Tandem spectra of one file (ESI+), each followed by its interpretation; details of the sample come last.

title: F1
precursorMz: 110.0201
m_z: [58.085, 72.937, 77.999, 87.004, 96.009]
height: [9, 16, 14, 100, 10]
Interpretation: No annotation. RT 102 s. CE 57.

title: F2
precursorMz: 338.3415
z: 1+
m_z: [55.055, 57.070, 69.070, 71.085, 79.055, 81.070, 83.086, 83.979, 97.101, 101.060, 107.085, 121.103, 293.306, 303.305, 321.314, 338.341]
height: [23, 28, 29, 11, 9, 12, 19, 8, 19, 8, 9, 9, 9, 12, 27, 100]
annotation: ["C4H7+", "C4H9+", "C5H9+", "C5H11+", "C6H7+", "C6H9+", "C6H11+", null, "C7H13+", null, "C8H11+", null, null, "C22H39+", "C22H41O+", "C22H44NO+ precursor"]
Interpretation: Ion formula C22H44NO+; adduct and structure open. RT 177 s. CE 57.

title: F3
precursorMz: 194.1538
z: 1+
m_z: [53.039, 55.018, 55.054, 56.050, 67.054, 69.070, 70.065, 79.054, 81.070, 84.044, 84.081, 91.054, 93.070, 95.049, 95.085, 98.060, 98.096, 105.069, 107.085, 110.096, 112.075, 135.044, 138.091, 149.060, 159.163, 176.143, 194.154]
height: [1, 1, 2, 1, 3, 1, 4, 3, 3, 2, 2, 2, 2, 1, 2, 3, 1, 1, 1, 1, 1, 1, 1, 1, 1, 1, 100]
annotation: ["C4H5+", "C3H3O+", "C4H7+", "C3H6N+", "C5H7+", "C5H9+", "C4H8N+", "C6H7+", "C6H9+", "C4H6NO+", "C5H10N+", "C7H7+", "C7H9+", "C6H7O+", "C7H11+", "C5H8NO+", "C6H12N+", "C8H9+", "C8H11+", "C7H12N+", "C6H10NO+", null, "C8H12NO+", null, null, "C12H18N+", "C12H20NO+ precursor"]
Interpretation: Ion C12H20NO+, likely [M+H]+ of C12H19NO; structure open. RT 132 s. CE 57.
Chance of each structure for C12H19NO [M+H]+: 0.15 1-azatricyclo[7.3.1.05,13]tridecan-2-one, O=C1CCC2CCCC3CCCN1C32 | 0.06 4-methyl-9-azatricyclo[7.3.0.03,5]dodecan-8-one, CC1C2CCC(=O)N3CCCC3CC12 | 0.05 C=CCC1CCCC(=O)N2CCCC12 | 0.74 not listed

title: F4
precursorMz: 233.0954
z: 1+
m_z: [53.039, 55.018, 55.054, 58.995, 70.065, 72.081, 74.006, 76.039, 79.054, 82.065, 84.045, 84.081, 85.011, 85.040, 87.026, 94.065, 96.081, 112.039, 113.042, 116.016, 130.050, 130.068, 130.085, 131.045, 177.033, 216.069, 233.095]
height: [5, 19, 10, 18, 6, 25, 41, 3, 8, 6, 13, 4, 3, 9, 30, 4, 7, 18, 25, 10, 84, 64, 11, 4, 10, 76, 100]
annotation: ["C4H5+", "C3H3O+", "C4H7+", "C2H3S+", "C4H8N+", "C4H10N+", "C2H4NS+", "C2H6NO2+", "C6H7+", "C5H8N+", "C4H6NO+", "C5H10N+", "C4H5S+", "C3H5N2O+", "C4H7S+", "C6H8N+", "C6H10N+", "C5H6NO2+", "C6H9S+", "C4H6NOS+", "C5H8NO3+", "C6H12NS+", null, "C4H7N2O3+", "C5H9N2O3S+", "C9H14NO3S+", "C9H17N2O3S+ precursor"]
Interpretation: Ion C9H17N2O3S+, likely [M+H]+ of C9H16N2O3S; structure open. Likely class: Carboxylic acids and derivatives. RT 171 s. CE 57.

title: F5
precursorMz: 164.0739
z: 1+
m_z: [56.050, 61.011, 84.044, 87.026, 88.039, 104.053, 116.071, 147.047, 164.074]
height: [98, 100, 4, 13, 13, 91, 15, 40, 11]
annotation: ["C3H6N+", "C2H5S+", "C4H6NO+", "C4H7S+", "C3H6NO2+", "C4H10NS+", "C5H10NO2+", "C6H11O2S+", "C6H14NO2S+ precursor"]
Interpretation: Putatively Methionine methyl ester (C6H13NO2S, [M+H]+): COC(=O)C(N)CCSC Isomers are not excluded. Class: Organic acids and derivatives > Carboxylic acids and derivatives. RT 152 s. CE 57.

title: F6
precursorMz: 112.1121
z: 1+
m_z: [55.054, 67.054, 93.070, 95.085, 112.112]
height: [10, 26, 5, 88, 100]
annotation: ["C4H7+", "C5H7+", null, "C7H11+", "C7H14N+ precursor"]
Interpretation: Ion formula C7H14N+; adduct and structure open. RT 85 s. CE 57.

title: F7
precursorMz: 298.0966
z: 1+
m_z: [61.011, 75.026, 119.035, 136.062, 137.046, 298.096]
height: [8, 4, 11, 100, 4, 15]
annotation: ["C2H5S+", "C3H7S+", "C5H3N4+", "C5H6N5+ protonated adenine", "C5H5N4O+", "C11H16N5O3S+ precursor"]
Interpretation: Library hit: 5'-methylthioadenosine; C11H15N5O3S; [M+H]+; O1C(CSC)C(O)C(O)C1n1cnc2c(N)ncnc21. Belongs to 5-deoxyribonucleosides. RT 159 s. CE 57.

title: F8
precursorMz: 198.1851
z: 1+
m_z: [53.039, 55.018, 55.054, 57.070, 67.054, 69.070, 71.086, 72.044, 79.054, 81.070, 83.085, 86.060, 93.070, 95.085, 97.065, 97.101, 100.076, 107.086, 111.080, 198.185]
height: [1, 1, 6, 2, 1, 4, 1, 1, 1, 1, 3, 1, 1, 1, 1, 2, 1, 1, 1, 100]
annotation: ["C4H5+", "C3H3O+", "C4H7+", "C4H9+", "C5H7+", "C5H9+", "C5H11+", "C3H6NO+", "C6H7+", "C6H9+", "C6H11+", "C4H8NO+", "C7H9+", "C7H11+", "C6H9O+", "C7H13+", "C5H10NO+", "C8H11+", "C7H11O+", "C12H24NO+ precursor"]
Interpretation: Ion formula C12H24NO+; adduct and structure open. RT 86 s. CE 57.
Chance of each structure: 0.45 Azacyclotridecan-2-one, O=C1CCCCCCCCCCCN1 as [M+H]+ | 0.03 5-aminododecanoic acid, CCCCCCCC(N)CCCC(=O)O as [M+H-H2O]+ | 0.52 not listed

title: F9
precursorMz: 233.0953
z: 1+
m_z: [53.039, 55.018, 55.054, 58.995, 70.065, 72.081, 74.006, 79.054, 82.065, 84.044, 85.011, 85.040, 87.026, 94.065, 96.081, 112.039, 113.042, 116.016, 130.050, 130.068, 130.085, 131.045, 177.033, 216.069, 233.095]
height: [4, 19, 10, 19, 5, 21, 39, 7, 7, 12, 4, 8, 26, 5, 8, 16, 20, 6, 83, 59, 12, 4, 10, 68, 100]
annotation: ["C4H5+", "C3H3O+", "C4H7+", "C2H3S+", "C4H8N+", "C4H10N+", "C2H4NS+", "C6H7+", "C5H8N+", "C4H6NO+", "C4H5S+", "C3H5N2O+", "C4H7S+", "C6H8N+", "C6H10N+", "C5H6NO2+", "C6H9S+", "C4H6NOS+", "C5H8NO3+", "C6H12NS+", "C6H12NO2+", "C4H7N2O3+", "C5H9N2O3S+", "C9H14NO3S+", "C9H17N2O3S+ precursor"]
Interpretation: Ion C9H17N2O3S+, likely [M+H]+ of C9H16N2O3S; structure open. Likely class: Carboxylic acids and derivatives. RT 135 s. CE 57.

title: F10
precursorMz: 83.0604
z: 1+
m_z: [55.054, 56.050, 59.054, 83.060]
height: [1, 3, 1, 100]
annotation: [null, "C3H6N+", null, "C4H7N2+ precursor"]
Interpretation: Ion C4H7N2+, likely [M+H]+ of C4H6N2; structure open. Likely class: Azoles. RT 155 s. CE 57.
Chance of each structure for C4H6N2 [M+H]+: 0.32 Fomepizole, Cc1cn[nH]c1 | 0.06 4-methylimidazole, Cc1cnc[nH]1 | 0.03 N-methylpyrazole, Cn1cccn1 | 0.59 not listed

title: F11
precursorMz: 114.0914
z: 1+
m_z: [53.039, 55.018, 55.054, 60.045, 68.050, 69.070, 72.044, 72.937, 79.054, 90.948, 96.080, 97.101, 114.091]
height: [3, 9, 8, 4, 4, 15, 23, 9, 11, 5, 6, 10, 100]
annotation: ["C4H5+", "C3H3O+", "C4H7+", "C2H6NO+", "C4H6N+", "C5H9+", "C3H6NO+", null, "C6H7+", null, "C6H10N+", null, "C6H12NO+ precursor"]
Interpretation: Ion formula C6H12NO+; adduct and structure open. RT 166 s. CE 57.
Chance of each structure: 0.35 Caprolactam, OC1=NCCCCC1 as [M+H]+ | 0.08 Leucine, CC(C)CC(N)C(=O)O as [M+H-H2O]+ | 0.05 Aminocaproic acid, NCCCCCC(=O)O as [M+H-H2O]+ | 0.52 not listed

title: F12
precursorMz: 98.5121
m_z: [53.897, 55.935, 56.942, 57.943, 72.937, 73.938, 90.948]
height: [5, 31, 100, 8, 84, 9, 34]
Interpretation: Unassigned. RT 91 s. CE 57.

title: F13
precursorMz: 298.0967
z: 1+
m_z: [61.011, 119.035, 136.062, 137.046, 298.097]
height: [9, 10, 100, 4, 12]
annotation: ["C2H5S+", "C5H3N4+", "C5H6N5+ protonated adenine", "C5H5N4O+", "C11H16N5O3S+ precursor"]
Interpretation: [M+H]+, C11H15N5O3S, c12ncn(C3OC(CSC)C(O)C3O)c1ncnc2N, 5'-methylthioadenosine [level 2]. Belongs to Nucleosides, nucleotides, and analogues / 5-deoxyribonucleosides. RT 114 s. CE 57.

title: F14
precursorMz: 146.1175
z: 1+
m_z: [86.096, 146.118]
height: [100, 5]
annotation: ["C5H12N+", "C7H16NO2+ precursor"]
Interpretation: Ion formula C7H16NO2+; adduct and structure open. Likely class: Carboxylic acids and derivatives. RT 162 s. CE 57.

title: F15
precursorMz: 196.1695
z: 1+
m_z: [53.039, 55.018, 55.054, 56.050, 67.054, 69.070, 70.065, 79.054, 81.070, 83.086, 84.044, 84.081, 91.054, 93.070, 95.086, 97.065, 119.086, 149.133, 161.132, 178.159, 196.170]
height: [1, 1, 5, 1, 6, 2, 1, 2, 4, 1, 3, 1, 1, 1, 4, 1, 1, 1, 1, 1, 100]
annotation: ["C4H5+", "C3H3O+", "C4H7+", "C3H6N+", "C5H7+", "C5H9+", "C4H8N+", "C6H7+", "C6H9+", "C6H11+", "C4H6NO+", "C5H10N+", "C7H7+", "C7H9+", "C7H11+", "C6H9O+", "C9H11+", "C11H17+", "C12H17+", "C12H20N+", "C12H22NO+ precursor"]
Interpretation: Ion C12H22NO+, likely [M+H]+ of C12H21NO; structure open. RT 99 s. CE 57.
Chance of each structure for C12H21NO [M+H]+: 0.16 5-[(E)-oct-1-enyl]pyrrolidin-2-one, CCCCCCC=CC1CCC(=O)N1 | 0.84 not listed

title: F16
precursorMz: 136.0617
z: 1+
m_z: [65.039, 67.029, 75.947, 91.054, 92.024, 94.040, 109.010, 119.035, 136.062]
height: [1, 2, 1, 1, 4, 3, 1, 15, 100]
annotation: [null, "C3H3N2+", null, null, "C4H2N3+", "C4H4N3+", null, "C5H3N4+", "C5H6N5+ precursor"]
Interpretation: Ion formula C5H6N5+; adduct and structure open. Likely class: Imidazopyrimidines. RT 115 s. CE 57.

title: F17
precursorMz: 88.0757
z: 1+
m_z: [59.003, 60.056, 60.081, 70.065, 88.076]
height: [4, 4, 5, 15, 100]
annotation: [null, null, "C3H10N+", "C4H8N+", "C4H10NO+ precursor"]
Interpretation: Ion formula C4H10NO+; adduct and structure open. Possibly formed in the source. RT 136 s. CE 57.

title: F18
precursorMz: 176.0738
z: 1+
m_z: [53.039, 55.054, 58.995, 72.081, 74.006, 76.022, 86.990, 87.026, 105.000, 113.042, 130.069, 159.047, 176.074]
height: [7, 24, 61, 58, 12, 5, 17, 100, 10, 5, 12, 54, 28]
annotation: [null, "C4H7+", "C2H3S+", null, "C2H4NS+", null, "C3H3OS+", "C4H7S+", null, "C6H9S+", "C6H12NS+", "C7H11O2S+", "C7H14NO2S+ precursor"]
Interpretation: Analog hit: S-allyl-L-cysteine | C=CCSCC(N)C(=O)O | [M+H]+ | delta +14.0157 | +CH2. Formula C7H13NO2S, [M+H]+. Reads as one more CH2 (methylated form or homolog). Treat the relationship as a lead only. RT 164 s. CE 57.

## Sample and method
Sample origin: Homo sapiens
MS platform: Thermo Q Exactive HF hybrid Orbitrap
Material: A549 cells
Time: 4 days
Strain: A549
Treatment: mock infection (DMEM only)
Sample: genotype: Human
Title: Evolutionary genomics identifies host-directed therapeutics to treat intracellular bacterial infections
